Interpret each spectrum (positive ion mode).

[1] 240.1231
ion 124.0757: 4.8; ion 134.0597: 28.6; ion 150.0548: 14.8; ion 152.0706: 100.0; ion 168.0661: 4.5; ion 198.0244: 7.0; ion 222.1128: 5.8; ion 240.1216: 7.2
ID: Likely formula C12H17NO4 ([M+H]+, ion C12H18NO4+). Class: Pyridines and derivatives. Elutes at 0.8 min.
Candidates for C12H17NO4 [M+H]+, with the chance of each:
CCCC(=O)OCc1cnc(C)c(O)c1CO (in silico), p=0.14
CCCC(=O)OCc1c(CO)cnc(C)c1O (in silico), p=0.03
something else, p=0.83
Peak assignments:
124.0757 C7H10NO+
134.0597 C8H8NO+
150.0548 C8H8NO2+ loss of C4H10O2
152.0706 C8H10NO2+ loss of C4H8O2
168.0661 C8H10NO3+ loss of C4H8O
222.1128 C12H16NO3+ loss of H2O
240.1216 C12H18NO4+ precursor

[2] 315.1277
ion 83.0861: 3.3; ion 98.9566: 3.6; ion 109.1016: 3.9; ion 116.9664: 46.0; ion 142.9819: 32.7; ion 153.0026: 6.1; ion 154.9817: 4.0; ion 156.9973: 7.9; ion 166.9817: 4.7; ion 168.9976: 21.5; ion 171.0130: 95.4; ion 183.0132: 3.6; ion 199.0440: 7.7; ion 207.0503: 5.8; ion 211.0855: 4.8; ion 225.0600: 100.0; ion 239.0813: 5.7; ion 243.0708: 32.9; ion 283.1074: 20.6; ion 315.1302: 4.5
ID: No annotation. Elutes at 0.4 min.

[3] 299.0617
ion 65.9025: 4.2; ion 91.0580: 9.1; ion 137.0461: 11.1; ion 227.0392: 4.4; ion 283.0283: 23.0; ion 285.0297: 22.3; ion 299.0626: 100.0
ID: Not annotated. Elutes at 0.4 min.

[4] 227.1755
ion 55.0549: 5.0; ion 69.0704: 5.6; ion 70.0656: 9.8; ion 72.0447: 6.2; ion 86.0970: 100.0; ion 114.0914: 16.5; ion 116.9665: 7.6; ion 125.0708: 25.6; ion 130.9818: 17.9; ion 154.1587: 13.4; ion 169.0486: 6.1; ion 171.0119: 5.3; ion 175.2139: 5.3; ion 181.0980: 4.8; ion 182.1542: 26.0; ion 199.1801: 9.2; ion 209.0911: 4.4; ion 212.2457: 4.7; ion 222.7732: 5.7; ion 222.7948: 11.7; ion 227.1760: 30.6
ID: Ion formula C12H23N2O2+; adduct and structure open. Elutes at 0.5 min.
Candidates, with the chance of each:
Cyclo-(Leu-Ile), CCC(C)C1N=C(O)C(CC(C)C)N=C1O as [M+H]+, p=0.13
Leucylleucine, CC(C)CC(N)C(=O)NC(CC(C)C)C(=O)O as [M+H-H2O]+, p=0.10
Cyclo(L-leucyl-leucyl), CC(C)CC1NC(=O)C(CC(C)C)NC1=O as [M+H]+, p=0.07
something else, p=0.70
Peak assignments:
55.0549 C4H7+
69.0704 C5H9+
70.0656 C4H8N+
72.0447 C3H6NO+
86.0970 C5H12N+
114.0914 C6H12NO+
125.0708 C6H9N2O+
154.1587 C10H20N+ loss of C2H3NO2
182.1542 C11H20NO+ loss of CH3NO
199.1801 C11H23N2O+ loss of CO
227.1760 C12H23N2O2+ precursor

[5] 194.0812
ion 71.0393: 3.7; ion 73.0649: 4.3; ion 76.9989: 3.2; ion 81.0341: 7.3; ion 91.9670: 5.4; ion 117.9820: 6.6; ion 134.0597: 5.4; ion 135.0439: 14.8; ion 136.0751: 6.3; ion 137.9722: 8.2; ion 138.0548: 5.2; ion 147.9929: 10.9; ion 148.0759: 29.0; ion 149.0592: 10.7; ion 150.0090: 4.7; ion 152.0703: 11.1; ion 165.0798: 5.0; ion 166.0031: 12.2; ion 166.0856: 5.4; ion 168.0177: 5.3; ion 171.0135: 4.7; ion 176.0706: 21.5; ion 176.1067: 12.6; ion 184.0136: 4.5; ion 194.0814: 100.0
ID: Ion formula C10H12NO3+; adduct and structure open. Elutes at 0.4 min.
Peak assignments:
73.0649 C4H9O+
81.0341 C5H5O+
134.0597 C8H8NO+ loss of C2H4O2
135.0439 C8H7O2+ loss of C2H5NO
136.0751 C8H10NO+ loss of C2H2O2
138.0548 C7H8NO2+ loss of C3H4O
148.0759 C9H10NO+ loss of CH2O2
149.0592 C9H9O2+ loss of CH3NO
152.0703 C8H10NO2+ loss of C2H2O
166.0856 C9H12NO2+ loss of CO
176.0706 C10H10NO2+ loss of H2O
194.0814 C10H12NO3+ precursor

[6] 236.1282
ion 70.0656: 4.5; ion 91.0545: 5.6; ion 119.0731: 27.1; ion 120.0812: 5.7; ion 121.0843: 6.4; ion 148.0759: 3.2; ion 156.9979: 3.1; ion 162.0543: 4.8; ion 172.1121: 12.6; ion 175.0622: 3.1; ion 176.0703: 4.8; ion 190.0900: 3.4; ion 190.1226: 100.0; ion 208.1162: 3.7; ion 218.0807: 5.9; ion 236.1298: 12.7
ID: Likely formula C13H17NO3 ([M+H]+, ion C13H18NO3+). Class: Carboxylic acids and derivatives. Elutes at 0.6 min.
Candidates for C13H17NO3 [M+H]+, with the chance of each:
CC(=O)C(C)NC(Cc1ccccc1)C(=O)O (in silico), p=0.19
something else, p=0.81
Peak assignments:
70.0656 C4H8N+
91.0545 C7H7+
119.0731 C8H9N+•
120.0812 C8H10N+
162.0543 C9H8NO2+ loss of C4H10O
172.1121 C12H14N+ loss of CH2O2 + H2O
176.0703 C10H10NO2+ loss of C3H8O
190.1226 C12H16NO+ loss of CH2O2
236.1298 C13H18NO3+ precursor

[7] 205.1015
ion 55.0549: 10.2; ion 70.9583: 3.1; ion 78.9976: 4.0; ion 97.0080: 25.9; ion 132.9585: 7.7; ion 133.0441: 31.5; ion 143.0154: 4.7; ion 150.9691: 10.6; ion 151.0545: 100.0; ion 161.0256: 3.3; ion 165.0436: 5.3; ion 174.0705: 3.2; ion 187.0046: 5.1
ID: Not annotated. Elutes at 0.4 min.

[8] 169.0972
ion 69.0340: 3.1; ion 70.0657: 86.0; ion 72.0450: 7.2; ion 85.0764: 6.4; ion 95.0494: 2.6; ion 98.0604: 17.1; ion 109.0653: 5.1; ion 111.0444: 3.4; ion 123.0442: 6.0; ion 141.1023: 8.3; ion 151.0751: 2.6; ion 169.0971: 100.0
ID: Ion formula C8H13N2O2+; adduct and structure open. Class: Carboxylic acids and derivatives. Possibly formed in the source. Elutes at 0.4 min.
Peak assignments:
70.0657 C4H8N+ loss of C4H5NO2
72.0450 C3H6NO+ loss of C5H7NO
85.0764 C4H9N2+ loss of C4H4O2
98.0604 C5H8NO+ loss of C3H5NO
109.0653 C7H9O+ loss of CH4N2O
123.0442 C7H7O2+ loss of CH6N2
141.1023 C7H13N2O+ loss of CO
169.0971 C8H13N2O2+ precursor

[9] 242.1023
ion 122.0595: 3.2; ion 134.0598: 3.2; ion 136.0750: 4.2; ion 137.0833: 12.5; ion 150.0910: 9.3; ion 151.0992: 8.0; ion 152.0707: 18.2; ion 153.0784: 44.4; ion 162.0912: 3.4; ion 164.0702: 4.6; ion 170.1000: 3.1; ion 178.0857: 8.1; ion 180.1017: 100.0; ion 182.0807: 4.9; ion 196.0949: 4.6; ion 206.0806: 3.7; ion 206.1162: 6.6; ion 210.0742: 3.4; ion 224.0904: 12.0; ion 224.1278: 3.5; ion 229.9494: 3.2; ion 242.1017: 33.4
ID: Likely formula C11H15NO5 ([M+H]+, ion C11H16NO5+). Elutes at 0.4 min.
Candidates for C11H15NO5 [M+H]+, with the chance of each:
Cc1ncc(COC(=O)C(C)O)c(CO)c1O, p=0.10
COc1ncc(C(O)C(O)CC(=O)O)cc1C, p=0.04
Cc1ncc(CC(C)(O)C(=O)O)c(CO)c1O (in silico), p=0.04
something else, p=0.82
Peak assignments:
136.0750 C8H10NO+
137.0833 C8H11NO+•
150.0910 C9H12NO+ loss of C2H4O4
152.0707 C8H10NO2+ loss of C3H6O3
153.0784 C8H11NO2+•
164.0702 C9H10NO2+ loss of C2H6O3
178.0857 C10H12NO2+ loss of CH2O2 + H2O
180.1017 C10H14NO2+ loss of CH2O3
182.0807 C9H12NO3+ loss of C2H4O2
242.1017 C11H16NO5+ precursor

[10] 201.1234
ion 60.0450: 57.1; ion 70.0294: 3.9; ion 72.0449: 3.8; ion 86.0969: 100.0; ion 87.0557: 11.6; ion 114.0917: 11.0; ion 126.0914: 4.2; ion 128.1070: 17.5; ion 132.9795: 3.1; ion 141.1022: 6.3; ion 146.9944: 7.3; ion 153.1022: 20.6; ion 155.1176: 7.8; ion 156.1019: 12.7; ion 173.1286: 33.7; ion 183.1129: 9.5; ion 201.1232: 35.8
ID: Ion formula C9H17N2O3+; adduct and structure open. Class: Carboxylic acids and derivatives. Elutes at 0.4 min.
Peak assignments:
60.0450 C2H6NO+
86.0969 C5H12N+
87.0557 C3H7N2O+
114.0917 C6H12NO+ loss of C3H5NO2
126.0914 C7H12NO+ loss of C2H5NO2
128.1070 C7H14NO+ loss of C2H3NO2
141.1022 C7H13N2O+ loss of C2H4O2
153.1022 C8H13N2O+ loss of CH4O2
155.1176 C8H15N2O+ loss of CH2O2
156.1019 C8H14NO2+ loss of CH3NO
173.1286 C8H17N2O2+ loss of CO
183.1129 C9H15N2O2+ loss of H2O
201.1232 C9H17N2O3+ precursor

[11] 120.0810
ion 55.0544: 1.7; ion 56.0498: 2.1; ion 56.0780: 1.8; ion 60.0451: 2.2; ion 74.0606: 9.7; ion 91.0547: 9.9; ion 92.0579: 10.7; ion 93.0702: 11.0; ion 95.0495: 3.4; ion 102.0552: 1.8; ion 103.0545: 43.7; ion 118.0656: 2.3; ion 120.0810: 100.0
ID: Ion formula C8H10N+; adduct and structure open. Elutes at 0.4 min.
Peak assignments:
56.0498 C3H6N+ loss of C5H4
91.0547 C7H7+ loss of CH3N
93.0702 C7H9+ loss of HCN
103.0545 C8H7+ loss of NH3
120.0810 C8H10N+ precursor

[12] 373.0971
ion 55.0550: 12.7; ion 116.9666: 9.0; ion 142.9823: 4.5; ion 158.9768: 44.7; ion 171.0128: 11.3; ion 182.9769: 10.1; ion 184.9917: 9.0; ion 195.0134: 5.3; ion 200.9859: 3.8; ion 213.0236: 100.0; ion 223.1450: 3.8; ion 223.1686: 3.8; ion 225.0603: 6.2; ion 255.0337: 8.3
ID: Unassigned. Elutes at 0.4 min.

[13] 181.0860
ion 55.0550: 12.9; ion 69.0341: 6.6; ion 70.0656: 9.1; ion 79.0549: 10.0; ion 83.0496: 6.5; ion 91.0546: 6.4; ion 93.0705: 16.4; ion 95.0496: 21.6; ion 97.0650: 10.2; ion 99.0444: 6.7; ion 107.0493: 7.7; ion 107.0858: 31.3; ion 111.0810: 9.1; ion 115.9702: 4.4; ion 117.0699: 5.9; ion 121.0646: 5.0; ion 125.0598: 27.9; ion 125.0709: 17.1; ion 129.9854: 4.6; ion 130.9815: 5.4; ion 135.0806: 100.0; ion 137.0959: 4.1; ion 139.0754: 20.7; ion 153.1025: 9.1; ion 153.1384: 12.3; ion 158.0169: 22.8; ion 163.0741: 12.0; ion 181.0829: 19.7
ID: Ion formula C10H13O3+; adduct and structure open. Elutes at 0.5 min.
Peak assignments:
55.0550 C4H7+
69.0341 C4H5O+
79.0549 C6H7+
83.0496 C5H7O+ loss of C5H6O2
91.0546 C7H7+ loss of C3H6O3
93.0705 C7H9+ loss of C3H4O3
95.0496 C6H7O+ loss of C4H6O2
97.0650 C6H9O+ loss of C4H4O2
99.0444 C5H7O2+ loss of C5H6O
107.0493 C7H7O+ loss of C3H6O2
107.0858 C8H11+ loss of C2H2O3
111.0810 C7H11O+ loss of C3H2O2
117.0699 C9H9+ loss of CH2O2 + H2O
121.0646 C8H9O+ loss of C2H4O2
125.0598 C7H9O2+ loss of C3H4O
135.0806 C9H11O+ loss of CH2O2
137.0959 C9H13O+ loss of CO2
139.0754 C8H11O2+ loss of C2H2O

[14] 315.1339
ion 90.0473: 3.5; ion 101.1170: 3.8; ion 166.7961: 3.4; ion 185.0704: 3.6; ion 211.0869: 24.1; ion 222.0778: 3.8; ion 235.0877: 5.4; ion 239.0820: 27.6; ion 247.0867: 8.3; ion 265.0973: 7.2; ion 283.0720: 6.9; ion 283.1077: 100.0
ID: Likely formula C17H18N2O4 ([M+H]+, ion C17H19N2O4+). Elutes at 0.9 min.
Candidates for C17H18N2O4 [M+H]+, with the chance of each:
COC(CC(=O)c1nccc2c1[nH]c1ccccc12)C(O)CO (in silico), p=0.18
something else, p=0.82
Peak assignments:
211.0869 C13H11N2O+
235.0877 C15H11N2O+ loss of C2H8O3
239.0820 C14H11N2O2+ loss of C3H8O2
247.0867 C16H11N2O+ loss of CH8O3
265.0973 C16H13N2O2+ loss of CH6O2
283.1077 C16H15N2O3+ loss of CH4O

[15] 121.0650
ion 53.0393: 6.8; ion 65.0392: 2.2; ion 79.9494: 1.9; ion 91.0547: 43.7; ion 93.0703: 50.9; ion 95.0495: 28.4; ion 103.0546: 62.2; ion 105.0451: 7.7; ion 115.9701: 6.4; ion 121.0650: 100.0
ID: Ion formula C8H9O+; adduct and structure open. Elutes at 0.9 min.
Peak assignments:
53.0393 C4H5+ loss of C4H4O
91.0547 C7H7+ loss of CH2O
93.0703 C7H9+ loss of CO
95.0495 C6H7O+ loss of C2H2
103.0546 C8H7+ loss of H2O
121.0650 C8H9O+ precursor

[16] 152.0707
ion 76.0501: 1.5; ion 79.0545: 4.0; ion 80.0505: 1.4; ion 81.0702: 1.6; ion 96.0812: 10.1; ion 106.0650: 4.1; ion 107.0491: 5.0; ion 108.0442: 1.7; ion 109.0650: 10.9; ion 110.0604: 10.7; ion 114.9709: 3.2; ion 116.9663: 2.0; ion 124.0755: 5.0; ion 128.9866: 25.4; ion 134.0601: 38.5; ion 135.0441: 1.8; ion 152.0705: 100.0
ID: Ion formula C8H10NO2+; adduct and structure open. Elutes at 0.6 min.
Candidates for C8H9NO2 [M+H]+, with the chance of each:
Acetaminophen, CC(=O)Nc1ccc(O)cc1, p=0.21
Mandelamide, NC(=O)C(O)c1ccccc1, p=0.06
4-Hydroxyphenylacetamide, NC(=O)Cc1ccc(O)cc1, p=0.04
something else, p=0.69
Peak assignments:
79.0545 C6H7+ loss of C2H3NO2
81.0702 C6H9+ loss of C2HNO2
96.0812 C6H10N+ loss of C2O2
106.0650 C7H8N+ loss of CH2O2
107.0491 C7H7O+ loss of CH3NO
108.0442 C6H6NO+ loss of C2H4O
109.0650 C7H9O+ loss of HNCO
110.0604 C6H8NO+ loss of C2H2O
124.0755 C7H10NO+ loss of CO
134.0601 C8H8NO+ loss of H2O
135.0441 C8H7O2+ loss of NH3
152.0705 C8H10NO2+ precursor

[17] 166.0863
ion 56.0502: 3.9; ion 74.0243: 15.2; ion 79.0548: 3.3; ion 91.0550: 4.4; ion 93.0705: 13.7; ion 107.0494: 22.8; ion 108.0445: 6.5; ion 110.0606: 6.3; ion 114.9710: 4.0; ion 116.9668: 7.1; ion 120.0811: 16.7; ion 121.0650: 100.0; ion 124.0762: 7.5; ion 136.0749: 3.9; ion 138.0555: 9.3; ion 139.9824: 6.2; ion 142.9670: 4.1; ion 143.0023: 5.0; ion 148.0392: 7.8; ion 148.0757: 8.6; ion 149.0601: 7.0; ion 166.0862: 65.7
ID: Ion formula C9H12NO2+; adduct and structure open. Elutes at 0.8 min.
Peak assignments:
74.0243 C2H4NO2+ loss of C7H8
91.0550 C7H7+ loss of C2H5NO2
93.0705 C7H9+ loss of C2H3NO2
107.0494 C7H7O+ loss of C2H5NO
108.0445 C6H6NO+ loss of C3H6O
110.0606 C6H8NO+ loss of C3H4O
120.0811 C8H10N+ loss of CH2O2
121.0650 C8H9O+ loss of CH3NO
124.0762 C7H10NO+ loss of C2H2O
138.0555 C7H8NO2+ loss of C2H4
148.0757 C9H10NO+ loss of H2O
149.0601 C9H9O2+ loss of NH3
166.0862 C9H12NO2+ precursor

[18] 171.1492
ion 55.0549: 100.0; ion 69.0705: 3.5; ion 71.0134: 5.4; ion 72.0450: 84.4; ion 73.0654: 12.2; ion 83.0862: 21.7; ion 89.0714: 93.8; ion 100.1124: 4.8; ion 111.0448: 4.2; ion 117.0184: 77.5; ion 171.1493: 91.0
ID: Likely formula C9H18N2O ([M+H]+, ion C9H19N2O+). Elutes at 0.9 min.
Candidates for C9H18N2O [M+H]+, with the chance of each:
3-Cyclohexyl-1,1-dimethylurea, CN(C)C(=O)NC1CCCCC1, p=0.31
something else, p=0.69
Peak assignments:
55.0549 C4H7+
72.0450 C3H6NO+ loss of C6H13N
73.0654 C4H9O+ loss of C5H10N2
83.0862 C6H11+ loss of C3H8N2O
89.0714 C3H9N2O+ loss of C6H10
100.1124 C6H14N+ loss of C3H5NO
171.1493 C9H19N2O+ precursor

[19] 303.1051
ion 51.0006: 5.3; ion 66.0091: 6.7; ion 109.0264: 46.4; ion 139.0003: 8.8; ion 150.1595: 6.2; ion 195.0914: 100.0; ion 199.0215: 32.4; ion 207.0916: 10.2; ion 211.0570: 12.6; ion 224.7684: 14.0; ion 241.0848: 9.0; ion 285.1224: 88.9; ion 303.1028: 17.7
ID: Not annotated. Elutes at 0.8 min.

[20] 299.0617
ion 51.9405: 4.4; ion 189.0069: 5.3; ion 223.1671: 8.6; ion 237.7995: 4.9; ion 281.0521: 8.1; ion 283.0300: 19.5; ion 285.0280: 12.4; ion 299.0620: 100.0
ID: No annotation. Elutes at 0.4 min.

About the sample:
Listed for the study as a whole: Botrytis cinerea, Bacillus subtilis
Instrument: Q Exactive HF
Method: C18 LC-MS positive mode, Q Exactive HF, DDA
Study: Botrytis-Bacillus - Interaction
